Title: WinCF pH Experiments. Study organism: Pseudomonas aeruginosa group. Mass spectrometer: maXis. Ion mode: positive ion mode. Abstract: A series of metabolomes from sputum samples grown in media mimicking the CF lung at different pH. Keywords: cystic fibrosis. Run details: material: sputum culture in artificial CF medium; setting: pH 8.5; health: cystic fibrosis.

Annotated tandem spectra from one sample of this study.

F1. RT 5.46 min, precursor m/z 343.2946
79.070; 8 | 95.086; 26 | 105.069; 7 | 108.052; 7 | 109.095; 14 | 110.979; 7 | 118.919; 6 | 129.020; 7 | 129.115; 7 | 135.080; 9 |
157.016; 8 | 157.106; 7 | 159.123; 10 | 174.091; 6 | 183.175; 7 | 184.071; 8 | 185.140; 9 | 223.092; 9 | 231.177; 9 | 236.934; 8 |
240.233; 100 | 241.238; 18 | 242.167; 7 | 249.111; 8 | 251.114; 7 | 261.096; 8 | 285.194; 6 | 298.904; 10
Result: Ion formula C19H39N2O3+; adduct and structure open. Class: Carboxylic acids and derivatives. (p = 0.92).
Annotated peaks: 95.086 C7H11+; 135.080 C9H11O+; 183.175 C12H23O+; 240.233 C15H30NO+

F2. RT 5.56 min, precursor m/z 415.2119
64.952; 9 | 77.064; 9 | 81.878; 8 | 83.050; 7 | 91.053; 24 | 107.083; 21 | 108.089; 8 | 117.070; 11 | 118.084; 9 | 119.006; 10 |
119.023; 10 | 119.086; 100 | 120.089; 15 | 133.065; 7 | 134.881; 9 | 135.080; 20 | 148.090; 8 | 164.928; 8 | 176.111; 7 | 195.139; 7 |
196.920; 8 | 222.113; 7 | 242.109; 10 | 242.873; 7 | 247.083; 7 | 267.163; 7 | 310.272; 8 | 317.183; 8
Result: Ion formula C24H31O6+; adduct and structure open. (p = 0.96).
Annotated peaks: 83.050 C5H7O+; 91.053 C7H7+; 117.070 C9H9+; 119.086 C9H11+; 133.065 C9H9O+; 135.080 C9H11O+; 195.139 C12H19O2+

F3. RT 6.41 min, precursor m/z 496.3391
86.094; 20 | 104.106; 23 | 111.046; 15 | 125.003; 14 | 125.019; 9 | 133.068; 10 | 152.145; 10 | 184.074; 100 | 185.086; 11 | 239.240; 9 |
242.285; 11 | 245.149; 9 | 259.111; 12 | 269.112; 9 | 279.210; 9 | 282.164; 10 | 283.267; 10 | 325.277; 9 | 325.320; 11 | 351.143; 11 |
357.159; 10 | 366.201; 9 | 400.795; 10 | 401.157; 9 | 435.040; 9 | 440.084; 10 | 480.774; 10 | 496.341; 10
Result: Level 3: LPC 16:0 | C24H50NO7P | [M+H]+.
Annotated peaks: 104.106 C5H14NO+; 242.285 C16H36N+; 496.341 C24H51NO7P+ (precursor)

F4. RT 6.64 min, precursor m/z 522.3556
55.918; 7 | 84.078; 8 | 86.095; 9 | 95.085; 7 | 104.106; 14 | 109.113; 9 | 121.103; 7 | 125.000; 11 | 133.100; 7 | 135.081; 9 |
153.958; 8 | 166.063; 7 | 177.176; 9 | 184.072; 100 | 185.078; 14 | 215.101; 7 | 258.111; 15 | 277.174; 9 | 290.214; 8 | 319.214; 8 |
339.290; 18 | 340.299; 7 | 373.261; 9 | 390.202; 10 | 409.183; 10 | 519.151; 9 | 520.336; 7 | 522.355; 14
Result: lysophosphatidylcholine; LPC 18:1; C26H52NO7P; [M+H]+.
Annotated peaks: 95.085 C7H11+; 104.106 C5H14NO+; 125.000 C2H6O4P+; 133.100 C10H13+; 135.081 C9H11O+; 166.063 C5H13NO3P+; 339.290 C21H39O3+; 340.299 C24H38N+; 522.355 C26H53NO7P+ (precursor)

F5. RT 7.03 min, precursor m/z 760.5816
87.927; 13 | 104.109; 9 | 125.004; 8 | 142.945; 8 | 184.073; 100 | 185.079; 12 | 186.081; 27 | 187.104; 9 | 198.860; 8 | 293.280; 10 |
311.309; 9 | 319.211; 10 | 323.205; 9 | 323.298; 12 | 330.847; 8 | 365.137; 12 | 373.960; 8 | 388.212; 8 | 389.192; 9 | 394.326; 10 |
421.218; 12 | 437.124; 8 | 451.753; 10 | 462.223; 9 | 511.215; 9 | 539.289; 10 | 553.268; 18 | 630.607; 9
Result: Level 3: PC 34:1 | C42H82NO8P | [M+H]+.

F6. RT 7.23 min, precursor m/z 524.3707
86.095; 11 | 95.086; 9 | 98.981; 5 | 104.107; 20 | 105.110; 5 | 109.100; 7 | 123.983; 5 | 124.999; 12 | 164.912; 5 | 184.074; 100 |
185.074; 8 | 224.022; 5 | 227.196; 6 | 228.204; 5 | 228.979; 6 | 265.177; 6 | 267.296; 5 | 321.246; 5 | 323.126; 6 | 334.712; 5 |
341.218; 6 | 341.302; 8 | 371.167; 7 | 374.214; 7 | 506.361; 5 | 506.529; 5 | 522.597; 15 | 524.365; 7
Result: Level 3: LPC 18:0 | C26H54NO7P | [M+H]+.
Annotated peaks: 95.086 C7H11+; 104.107 C5H14NO+; 109.100 C8H13+; 124.999 C2H6O4P+; 506.361 C26H53NO6P+ (H2O lost); 524.365 C26H55NO7P+ (precursor)

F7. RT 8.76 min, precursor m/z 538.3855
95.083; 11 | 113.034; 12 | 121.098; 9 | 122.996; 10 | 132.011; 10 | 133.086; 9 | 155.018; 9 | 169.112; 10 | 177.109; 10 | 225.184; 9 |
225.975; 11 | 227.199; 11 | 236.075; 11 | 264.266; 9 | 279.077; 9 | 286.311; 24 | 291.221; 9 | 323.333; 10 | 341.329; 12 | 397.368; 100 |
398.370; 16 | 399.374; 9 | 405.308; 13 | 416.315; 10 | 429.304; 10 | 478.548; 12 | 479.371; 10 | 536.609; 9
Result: [M+H]+ of LPE 22:0, C27H56NO7P (rule-based lipid annotation).
Annotated peaks: 225.184 C14H25O2+; 286.311 C18H40NO+; 397.368 C25H49O3+; 416.315 C26H42NO3+

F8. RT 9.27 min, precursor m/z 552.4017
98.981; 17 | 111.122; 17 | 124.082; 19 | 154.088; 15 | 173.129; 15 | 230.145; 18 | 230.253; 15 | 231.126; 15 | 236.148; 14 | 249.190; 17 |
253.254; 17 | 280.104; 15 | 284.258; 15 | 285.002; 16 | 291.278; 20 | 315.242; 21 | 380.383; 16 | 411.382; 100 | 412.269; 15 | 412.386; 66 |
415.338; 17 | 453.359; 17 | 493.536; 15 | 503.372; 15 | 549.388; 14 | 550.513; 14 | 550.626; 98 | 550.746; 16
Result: Lipid: LPE 23:0 (C28H58NO7P, [M+H]+).
Annotated peaks: 231.126 C14H17NO2+•; 253.254 C17H33O+; 284.258 C17H34NO2+; 411.382 C26H51O3+

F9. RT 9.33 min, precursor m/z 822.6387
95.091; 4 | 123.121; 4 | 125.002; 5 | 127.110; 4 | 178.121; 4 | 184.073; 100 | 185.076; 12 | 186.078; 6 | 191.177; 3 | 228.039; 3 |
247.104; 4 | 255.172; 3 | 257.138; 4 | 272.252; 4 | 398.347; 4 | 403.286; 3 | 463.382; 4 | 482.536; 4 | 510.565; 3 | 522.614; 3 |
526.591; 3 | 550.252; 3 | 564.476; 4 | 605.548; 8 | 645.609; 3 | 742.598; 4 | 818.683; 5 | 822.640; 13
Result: Level 3: PC O-40:5 | C48H88NO7P | [M+H]+.
Annotated peaks: 605.548 C39H73O4+; 822.640 C48H89NO7P+ (precursor)

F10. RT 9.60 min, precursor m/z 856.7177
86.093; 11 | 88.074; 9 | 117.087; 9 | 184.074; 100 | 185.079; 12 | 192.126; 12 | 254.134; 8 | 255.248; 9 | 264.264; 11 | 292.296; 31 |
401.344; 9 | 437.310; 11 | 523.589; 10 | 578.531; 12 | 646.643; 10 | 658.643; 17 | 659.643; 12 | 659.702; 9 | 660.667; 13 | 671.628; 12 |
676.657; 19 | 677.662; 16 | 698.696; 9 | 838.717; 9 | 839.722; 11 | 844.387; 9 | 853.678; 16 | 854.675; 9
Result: Level 3: PC O-42:2 | C50H98NO7P | [M+H]+.
Annotated peaks: 401.344 C27H45O2+; 659.643 C41H88O3P+; 659.702 C46H91O+; 660.667 C44H86NO2+; 676.657 C44H86NO3+; 677.662 C48H85O+

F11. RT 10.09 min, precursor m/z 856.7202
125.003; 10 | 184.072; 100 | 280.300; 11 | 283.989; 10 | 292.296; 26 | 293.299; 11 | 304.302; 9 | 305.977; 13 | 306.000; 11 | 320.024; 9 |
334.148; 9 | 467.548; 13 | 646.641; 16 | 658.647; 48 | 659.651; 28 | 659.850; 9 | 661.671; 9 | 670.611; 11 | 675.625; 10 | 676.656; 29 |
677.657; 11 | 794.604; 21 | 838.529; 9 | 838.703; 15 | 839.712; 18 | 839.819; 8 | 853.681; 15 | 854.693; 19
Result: ether phosphatidylcholine; PC O-42:2; C50H98NO7P; [M+H]+.
Annotated peaks: 280.300 C19H38N+; 658.647 C44H84NO2+; 659.651 C48H83+; 675.625 C44H83O4+; 676.656 C44H86NO3+; 838.703 C50H97NO6P+ (H2O lost)

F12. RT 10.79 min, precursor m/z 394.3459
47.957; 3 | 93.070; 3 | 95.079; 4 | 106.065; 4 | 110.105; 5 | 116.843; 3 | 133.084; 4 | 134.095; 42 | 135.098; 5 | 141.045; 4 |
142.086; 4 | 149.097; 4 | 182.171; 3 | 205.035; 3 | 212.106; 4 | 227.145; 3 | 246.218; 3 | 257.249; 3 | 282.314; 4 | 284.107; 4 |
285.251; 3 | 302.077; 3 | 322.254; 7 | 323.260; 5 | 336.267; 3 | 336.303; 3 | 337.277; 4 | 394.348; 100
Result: Ion C28H44N+, likely [M+H]+ of C28H43N; structure open. (p = 0.96).
Annotated peaks: 93.070 C7H9+; 106.065 C7H8N+; 134.095 C9H12N+; 322.254 C23H32N+ (C5H12 lost); 323.260 C23H33N+•; 336.267 C24H34N+ (C4H10 lost); 394.348 C28H44N+ (precursor)
Structure candidates for C28H43N [M+H]+, most likely first: DODPA, CC(C)(C)CC(C)(C)c1ccc(Nc2ccc(C(C)(C)CC(C)(C)C)cc2)cc1: 30%; CCC(C)CC(C)(C)c1ccc(Nc2ccc(C(C)(C)CC(C)(C)C)cc2)cc1: 5%; not listed: 65%

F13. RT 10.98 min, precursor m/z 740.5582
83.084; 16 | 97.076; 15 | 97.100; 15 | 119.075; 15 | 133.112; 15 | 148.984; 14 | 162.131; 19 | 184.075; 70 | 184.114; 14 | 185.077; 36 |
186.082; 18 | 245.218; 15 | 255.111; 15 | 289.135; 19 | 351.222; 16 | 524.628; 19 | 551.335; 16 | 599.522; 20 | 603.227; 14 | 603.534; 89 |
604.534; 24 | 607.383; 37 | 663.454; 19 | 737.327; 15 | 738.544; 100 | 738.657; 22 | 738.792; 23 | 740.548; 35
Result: [M+H]+ of PC O-34:4, C42H78NO7P (rule-based lipid annotation).
Annotated peaks: 603.534 C39H71O4+

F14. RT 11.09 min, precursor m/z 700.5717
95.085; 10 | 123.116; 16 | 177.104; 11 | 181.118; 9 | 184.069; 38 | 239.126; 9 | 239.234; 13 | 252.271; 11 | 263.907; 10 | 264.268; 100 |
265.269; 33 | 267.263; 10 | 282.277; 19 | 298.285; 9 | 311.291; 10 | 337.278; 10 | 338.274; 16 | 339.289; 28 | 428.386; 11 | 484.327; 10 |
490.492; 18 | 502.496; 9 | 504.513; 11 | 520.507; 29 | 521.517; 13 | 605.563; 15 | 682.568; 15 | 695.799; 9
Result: hexosylceramide; HexCer 18:1;O2/16:0; C40H77NO8; [M+H]+. Double-bond positions are not determined.
Annotated peaks: 95.085 C7H11+; 123.116 C9H15+; 239.126 C13H19O4+; 264.268 C18H34N+; 282.277 C18H36NO+; 339.289 C21H39O3+; 502.496 C34H64NO+; 504.513 C34H66NO+; 520.507 C34H66NO2+

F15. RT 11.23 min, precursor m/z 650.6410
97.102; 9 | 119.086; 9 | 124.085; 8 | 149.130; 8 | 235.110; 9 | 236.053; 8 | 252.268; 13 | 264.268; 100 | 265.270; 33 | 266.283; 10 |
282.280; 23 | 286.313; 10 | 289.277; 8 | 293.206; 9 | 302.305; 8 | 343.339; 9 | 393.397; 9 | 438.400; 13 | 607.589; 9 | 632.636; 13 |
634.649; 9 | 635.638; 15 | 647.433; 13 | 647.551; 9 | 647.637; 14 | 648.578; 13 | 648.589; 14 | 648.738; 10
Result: Head-group and chain ions give ceramide: Cer 18:1;O2/24:0, C42H83NO3, [M+H]+.
Annotated peaks: 119.086 C9H11+; 252.268 C17H34N+; 264.268 C18H34N+; 266.283 C18H36N+; 282.280 C18H36NO+; 302.305 C18H40NO2+; 632.636 C42H82NO2+ (H2O lost)

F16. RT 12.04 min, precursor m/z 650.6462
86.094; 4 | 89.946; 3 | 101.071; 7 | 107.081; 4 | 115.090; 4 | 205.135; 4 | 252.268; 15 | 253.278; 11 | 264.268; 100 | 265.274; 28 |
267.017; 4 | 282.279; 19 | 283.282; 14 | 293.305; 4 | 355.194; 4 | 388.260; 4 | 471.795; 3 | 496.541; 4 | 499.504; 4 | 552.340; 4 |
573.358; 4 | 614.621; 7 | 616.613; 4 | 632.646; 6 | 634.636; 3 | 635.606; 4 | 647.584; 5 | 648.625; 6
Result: Level 3: Cer 18:1;O2/24:0 | C42H83NO3 | [M+H]+.
Annotated peaks: 252.268 C17H34N+; 264.268 C18H34N+; 282.279 C18H36NO+; 614.621 C42H80NO+ (2 H2O lost)

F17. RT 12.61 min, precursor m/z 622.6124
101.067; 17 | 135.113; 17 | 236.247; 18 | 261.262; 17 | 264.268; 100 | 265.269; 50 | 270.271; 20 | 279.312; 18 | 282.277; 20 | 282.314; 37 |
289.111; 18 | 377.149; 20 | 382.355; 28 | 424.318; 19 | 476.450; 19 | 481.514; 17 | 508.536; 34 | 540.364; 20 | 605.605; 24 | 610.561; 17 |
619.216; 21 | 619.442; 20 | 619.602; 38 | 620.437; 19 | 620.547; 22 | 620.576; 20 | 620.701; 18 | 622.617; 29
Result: Fragments are those of a ceramide. Mass fits Cer 18:1;O2/22:0, C40H79NO3, as [M+H]+.
Annotated peaks: 264.268 C18H34N+; 282.277 C18H36NO+; 282.314 C19H40N+; 622.617 C40H80NO3+ (precursor)

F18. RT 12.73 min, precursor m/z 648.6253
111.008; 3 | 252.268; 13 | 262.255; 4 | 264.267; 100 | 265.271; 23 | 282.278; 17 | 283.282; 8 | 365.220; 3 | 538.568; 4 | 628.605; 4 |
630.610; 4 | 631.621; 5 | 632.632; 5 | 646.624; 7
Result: Head-group and chain ions give ceramide: Cer 18:1;O2/24:1, C42H81NO3, [M+H]+. Double-bond positions are not determined.
Annotated peaks: 252.268 C17H34N+; 264.267 C18H34N+; 282.278 C18H36NO+
